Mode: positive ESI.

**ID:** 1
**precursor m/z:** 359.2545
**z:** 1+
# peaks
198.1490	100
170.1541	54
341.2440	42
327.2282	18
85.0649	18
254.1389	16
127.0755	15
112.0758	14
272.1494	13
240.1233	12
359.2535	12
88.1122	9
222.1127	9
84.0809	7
C18H35N2O5+; most likely C18H34N2O5 as [M+H]+. No structure assigned. Confidence 0.99. Observed at 363 s.
Fragment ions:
  m/z 84.0809 C5H10N+
  m/z 85.0649 C5H9O+
  m/z 88.1122 C5H14N+
  m/z 112.0758 C6H10NO+
  m/z 127.0755 C7H11O2+
  m/z 170.1541 C10H20NO+ (C8H15NO4 lost)
  m/z 198.1490 C11H20NO2+ (C7H15NO3 lost)
  m/z 272.1494 C13H22NO5+ (C5H13N lost)
  m/z 327.2282 C17H31N2O4+ (CH4O lost)
  m/z 341.2440 C18H33N2O4+ (H2O lost)
  m/z 359.2535 precursor

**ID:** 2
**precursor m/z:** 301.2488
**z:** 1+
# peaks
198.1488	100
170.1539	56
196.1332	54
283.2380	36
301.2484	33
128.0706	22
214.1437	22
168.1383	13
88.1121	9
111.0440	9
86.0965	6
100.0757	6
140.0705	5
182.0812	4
C16H33N2O3+; most likely C16H32N2O3 as [M+H]+. No structure assigned. Likely class: Fatty Acyls. Confidence 0.97. Observed at 364 s.
Ranked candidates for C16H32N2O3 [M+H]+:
  CCCCCNC(=O)CCCCC(=O)NCCCCCO (in silico): 0.18
  something else: 0.82
Fragment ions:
  m/z 86.0965 C5H12N+
  m/z 88.1121 C5H14N+
  m/z 100.0757 C5H10NO+
  m/z 111.0440 C6H7O2+ (C10H26N2O lost)
  m/z 128.0706 C6H10NO2+ (C10H23NO lost)
  m/z 140.0705 C7H10NO2+ (C9H23NO lost)
  m/z 168.1383 C10H18NO+ (C6H15NO2 lost)
  m/z 170.1539 C10H20NO+ (C6H13NO2 lost)
  m/z 198.1488 C11H20NO2+ (C5H13NO lost)
  m/z 214.1437 C11H20NO3+ (C5H13N lost)
  m/z 283.2380 C16H31N2O2+ (H2O lost)
  m/z 301.2484 precursor

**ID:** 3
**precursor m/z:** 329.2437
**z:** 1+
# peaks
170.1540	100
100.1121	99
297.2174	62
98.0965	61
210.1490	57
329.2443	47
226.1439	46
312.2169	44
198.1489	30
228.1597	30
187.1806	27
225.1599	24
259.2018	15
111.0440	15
C17H33N2O4+; most likely C17H32N2O4 as [M+H]+. No structure assigned. Likely class: Fatty Acyls. Confidence 0.97. Observed at 365 s.
Fragment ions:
  m/z 98.0965 C6H12N+
  m/z 100.1121 C6H14N+
  m/z 111.0440 C6H7O2+
  m/z 170.1540 C10H20NO+ (C7H13NO3 lost)
  m/z 187.1806 C10H23N2O+ (C7H10O3 lost)
  m/z 198.1489 C11H20NO2+ (C6H13NO2 lost)
  m/z 210.1490 C12H20NO2+ (C5H13NO2 lost)
  m/z 225.1599 C12H21N2O2+ (C5H12O2 lost)
  m/z 226.1439 C12H20NO3+ (C5H13NO lost)
  m/z 228.1597 C12H22NO3+ (C5H11NO lost)
  m/z 259.2018 C13H27N2O3+ (C4H6O lost)
  m/z 297.2174 C16H29N2O3+ (CH4O lost)
  m/z 312.2169 C17H30NO4+ (NH3 lost)
  m/z 329.2443 precursor

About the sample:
Source given for the study: environmental samples
Instrument: Q Exactive
Study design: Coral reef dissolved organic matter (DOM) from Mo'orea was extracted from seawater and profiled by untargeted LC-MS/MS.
Method: Q Exactive LC-MS/MS, PPL extract
Setting: coral reef, Mo'orea
Material: seawater DOM (PPL extract)
Dataset: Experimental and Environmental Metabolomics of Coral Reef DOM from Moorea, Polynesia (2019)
